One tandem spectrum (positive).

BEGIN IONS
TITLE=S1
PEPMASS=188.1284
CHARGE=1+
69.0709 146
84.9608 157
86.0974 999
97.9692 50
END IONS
C9H18NO3+; most likely C9H17NO3 as [M+H]+. No structure assigned. Estimated probability 0.91. It comes off at 3.3 min.
Candidates for C9H17NO3 [M+H]+, with the chance of each: methyl (2S)-2-acetamido-4-methylpentanoate, COC(=O)C(CC(C)C)NC(C)=O (0.20); methyl (2S,3S)-2-acetamido-3-methylpentanoate, CCC(C)C(NC(C)=O)C(=O)OC (0.12); 4-methyl-2-(propanoylamino)pentanoic acid, CCC(=O)NC(CC(C)C)C(=O)O (0.03); methyl 2-acetamidohexanoate, CCCCC(NC(C)=O)C(=O)OC (0.03); none of these (0.62)
Peaks: 69.0709 C5H9+; 86.0974 C5H12N+

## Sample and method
Organism or sample type: Acinonyx jubatus
Mass spectrometer: maXis
Study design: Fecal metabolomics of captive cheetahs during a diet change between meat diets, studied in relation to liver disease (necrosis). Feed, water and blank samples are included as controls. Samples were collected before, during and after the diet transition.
Run details: treatment: diet change to new meat diet; time: Day 2; material: feces; method: C18 positive ESI maXis; health: healthy
Project: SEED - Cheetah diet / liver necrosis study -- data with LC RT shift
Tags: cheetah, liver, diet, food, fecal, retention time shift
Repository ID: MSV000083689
